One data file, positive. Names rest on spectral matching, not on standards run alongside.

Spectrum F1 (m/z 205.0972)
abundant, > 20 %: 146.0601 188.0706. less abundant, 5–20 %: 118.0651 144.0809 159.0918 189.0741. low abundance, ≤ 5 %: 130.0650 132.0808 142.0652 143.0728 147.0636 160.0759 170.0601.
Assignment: C11H12N2O2, seen as [M+H]+. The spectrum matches Tryptophan, NC(Cc1c[nH]c2ccccc12)C(=O)O (MSI level 2). The isomer O=C(O)CNCc1c[nH]c2ccccc12 fits about as well. Eluted at 0.7 min.
Peak assignments: 188.0706: C11H10NO2+ (loss of NH3) | 170.0601: C11H8NO+ (loss of H2O + NH3) | 160.0759: C10H10NO+ (loss of CH3NO) | 159.0918: C10H11N2+ (loss of CH2O2) | 146.0601: C9H8NO+ (loss of C2H5NO) | 144.0809: C10H10N+ (loss of CH3NO2) | 142.0652: C10H8N+ (loss of CH5NO2) | 132.0808: C9H10N+ (loss of C2H3NO2) | 130.0650: C9H8N+ (loss of C2H5NO2) | 118.0651: C8H8N+ (loss of C3H5NO2)

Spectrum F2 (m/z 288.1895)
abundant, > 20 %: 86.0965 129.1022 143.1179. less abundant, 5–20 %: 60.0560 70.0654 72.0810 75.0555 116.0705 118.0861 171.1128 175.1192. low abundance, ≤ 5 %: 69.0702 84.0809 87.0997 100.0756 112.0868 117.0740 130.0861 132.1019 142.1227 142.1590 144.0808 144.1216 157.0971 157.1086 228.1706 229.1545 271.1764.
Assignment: Ion C13H26N3O4+, likely [M+H]+ of C13H25N3O4; structure open. Eluted at 1.5 min.
Chance of each structure for C13H25N3O4 [M+H]+: Gly-Ile-Val, CCC(C)C(NC(=O)CN)C(=O)NC(C(=O)O)C(C)C 0.23 | Gly-Leu-Val, CC(C)CC(NC(=O)CN)C(=O)NC(C(=O)O)C(C)C 0.07 | not listed 0.70
Peak assignments: 171.1128: C8H15N2O2+ | 157.0971: C7H13N2O2+ | 143.1179: C7H15N2O+ | 132.1019: C6H14NO2+ | 129.1022: C6H13N2O+ | 118.0861: C5H12NO2+ | 116.0705: C5H10NO2+ | 86.0965: C5H12N+ | 75.0555: C2H7N2O+ | 72.0810: C4H10N+ | 70.0654: C4H8N+

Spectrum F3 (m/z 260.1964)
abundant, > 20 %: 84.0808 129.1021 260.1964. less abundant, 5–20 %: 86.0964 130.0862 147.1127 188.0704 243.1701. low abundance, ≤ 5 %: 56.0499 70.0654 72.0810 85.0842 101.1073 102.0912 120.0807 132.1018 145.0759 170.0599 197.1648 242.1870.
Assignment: [M+H]+, C12H25N3O3, CC(C)CC(NC(=O)C(N)CCCCN)C(=O)O, H-Lys-Leu-OH [level 2] Ambiguous: Lysyl-Isoleucine (CCC(C)C(NC(=O)C(N)CCCCN)C(=O)O) fits too. Class: Carboxylic acids and derivatives. Eluted at 1.6 min.
Peak assignments: 260.1964: C12H26N3O3+ precursor | 243.1701: C12H23N2O3+ (loss of NH3) | 242.1870: C12H24N3O2+ (loss of H2O) | 197.1648: C11H21N2O+ (loss of CH5NO2) | 147.1127: C6H15N2O2+ | 132.1018: C6H14NO2+ | 130.0862: C6H12NO2+ | 129.1021: C6H13N2O+ | 102.0912: C5H12NO+ | 101.1073: C5H13N2+ | 86.0964: C5H12N+ | 84.0808: C5H10N+ | 56.0499: C3H6N+

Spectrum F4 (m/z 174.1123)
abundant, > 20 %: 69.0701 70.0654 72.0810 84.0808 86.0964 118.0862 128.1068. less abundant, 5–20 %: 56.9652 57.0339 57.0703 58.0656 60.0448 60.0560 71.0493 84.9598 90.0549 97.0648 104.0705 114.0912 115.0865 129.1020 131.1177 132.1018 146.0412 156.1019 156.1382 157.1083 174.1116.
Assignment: Ion C8H16NO3+, likely [M+H]+ of C8H15NO3; structure open. Likely class: Carboxylic acids and derivatives. Eluted at 1.7 min.
Chance of each structure for C8H15NO3 [M+H]+: 2-(propanoylamino)pentanoic acid, CCCC(NC(=O)CC)C(=O)O 0.20 | 3-methyl-2-(propanoylamino)butanoic acid, CCC(=O)NC(C(=O)O)C(C)C 0.05 | not listed 0.75
Peak assignments: 174.1116: C8H16NO3+ precursor | 156.1019: C8H14NO2+ (loss of H2O) | 132.1018: C6H14NO2+ (loss of C2H2O) | 128.1068: C7H14NO+ (loss of CH2O2) | 118.0862: C5H12NO2+ (loss of C3H4O) | 114.0912: C6H12NO+ (loss of C2H4O2) | 104.0705: C4H10NO2+ (loss of C4H6O) | 97.0648: C6H9O+ (loss of C2H7NO2) | 90.0549: C3H8NO2+ (loss of C5H8O) | 86.0964: C5H12N+ (loss of C3H4O3) | 84.0808: C5H10N+ (loss of C3H6O3) | 72.0810: C4H10N+ | 71.0493: C4H7O+ | 70.0654: C4H8N+ | 69.0701: C5H9+ | 60.0448: C2H6NO+ | 58.0656: C3H8N+ | 57.0703: C4H9+ | 57.0339: C3H5O+

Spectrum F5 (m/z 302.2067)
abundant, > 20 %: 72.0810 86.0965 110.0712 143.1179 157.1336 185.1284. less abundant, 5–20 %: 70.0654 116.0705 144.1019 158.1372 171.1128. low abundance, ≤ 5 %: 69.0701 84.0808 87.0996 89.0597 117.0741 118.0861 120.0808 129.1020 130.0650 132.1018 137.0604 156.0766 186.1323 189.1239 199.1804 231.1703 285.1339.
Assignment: Ion C14H28N3O4+, likely [M+H]+ of C14H27N3O4; structure open. Eluted at 1.7 min.
Peak assignments: 185.1284: C9H17N2O2+ | 171.1128: C8H15N2O2+ | 157.1336: C8H17N2O+ | 144.1019: C7H14NO2+ | 143.1179: C7H15N2O+ | 118.0861: C5H12NO2+ | 116.0705: C5H10NO2+ | 110.0712: C5H8N3+ | 86.0965: C5H12N+ | 72.0810: C4H10N+ | 70.0654: C4H8N+

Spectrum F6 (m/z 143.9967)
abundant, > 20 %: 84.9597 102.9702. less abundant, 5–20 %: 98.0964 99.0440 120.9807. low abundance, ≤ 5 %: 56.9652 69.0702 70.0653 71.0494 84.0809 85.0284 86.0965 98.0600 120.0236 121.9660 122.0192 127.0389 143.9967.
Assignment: Unknown. Eluted at 1.7 min.

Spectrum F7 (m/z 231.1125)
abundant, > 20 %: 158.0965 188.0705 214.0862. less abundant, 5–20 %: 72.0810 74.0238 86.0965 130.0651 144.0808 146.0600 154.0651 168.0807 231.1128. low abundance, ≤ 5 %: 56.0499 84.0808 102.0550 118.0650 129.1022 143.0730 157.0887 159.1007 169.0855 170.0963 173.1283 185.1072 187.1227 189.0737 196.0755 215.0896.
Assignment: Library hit: Tetrahydroharman-3-carboxylic acid; C13H14N2O2; [M+H]+; c1cccc2[nH]c3c(c12)CC(C(=O)O)NC3C. Compound class: Alkaloids and derivatives / Harmala alkaloids. Eluted at 2.1 min.
Peak assignments: 231.1128: C13H15N2O2+ precursor | 214.0862: C13H12NO2+ (loss of NH3) | 196.0755: C13H10NO+ (loss of H2O + NH3) | 188.0705: C11H10NO2+ (loss of C2H5N) | 187.1227: C12H15N2+ (loss of CO2) | 185.1072: C12H13N2+ (loss of CH2O2) | 170.0963: C12H12N+ (loss of CH3NO2) | 168.0807: C12H10N+ (loss of CH5NO2) | 158.0965: C11H12N+ (loss of C2H3NO2) | 154.0651: C11H8N+ (loss of C2H7NO2) | 146.0600: C9H8NO+ (loss of C4H7NO) | 144.0808: C10H10N+ (loss of C3H5NO2) | 130.0651: C9H8N+ indolylmethyl (quinolinium) | 118.0650: C8H8N+ | 102.0550: C4H8NO2+ | 74.0238: C2H4NO2+ | 56.0499: C3H6N+

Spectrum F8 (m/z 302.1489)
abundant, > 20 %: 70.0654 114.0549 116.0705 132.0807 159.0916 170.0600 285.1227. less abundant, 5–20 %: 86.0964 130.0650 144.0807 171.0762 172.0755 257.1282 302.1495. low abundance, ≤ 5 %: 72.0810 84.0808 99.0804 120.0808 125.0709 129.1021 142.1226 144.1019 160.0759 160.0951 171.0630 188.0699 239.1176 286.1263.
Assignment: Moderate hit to trp-pro, NC(Cc1c[nH]c2ccccc12)C(=O)N1CCCC1C(=O)O; C16H19N3O3 as [M+H]+. The formula is firmer than the structure. Belongs to Carboxylic acids and derivatives. Eluted at 2.4 min.
Peak assignments: 302.1495: C16H20N3O3+ precursor | 285.1227: C16H17N2O3+ (loss of NH3) | 257.1282: C15H17N2O2+ (loss of CH3NO) | 170.0600: C11H8NO+ | 159.0916: C10H11N2+ | 144.0807: C10H10N+ | 132.0807: C9H10N+

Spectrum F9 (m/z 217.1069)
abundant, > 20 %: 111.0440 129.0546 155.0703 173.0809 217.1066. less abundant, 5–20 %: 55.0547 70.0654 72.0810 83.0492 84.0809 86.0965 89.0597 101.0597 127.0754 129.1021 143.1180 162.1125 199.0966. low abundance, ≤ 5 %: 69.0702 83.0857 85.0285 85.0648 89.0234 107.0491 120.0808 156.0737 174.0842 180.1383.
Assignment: No confident match or formula. Eluted at 2.6 min.

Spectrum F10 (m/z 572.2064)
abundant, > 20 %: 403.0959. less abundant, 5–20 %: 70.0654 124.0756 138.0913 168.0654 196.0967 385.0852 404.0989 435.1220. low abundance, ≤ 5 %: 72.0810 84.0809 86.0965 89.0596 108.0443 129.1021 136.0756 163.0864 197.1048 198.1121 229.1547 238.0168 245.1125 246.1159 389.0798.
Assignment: No annotation. Eluted at 3.0 min.

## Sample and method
Source: Homo sapiens
Mass spectrometer: Q Exactive
Study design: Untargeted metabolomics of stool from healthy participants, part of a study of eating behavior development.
Extract: ethanol-water (9:1)
Clinical group: healthy
Method: C18 RP-UHPLC, Q Exactive, positive mode
Material: stool
Data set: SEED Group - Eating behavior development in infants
Keywords: Metabolomics
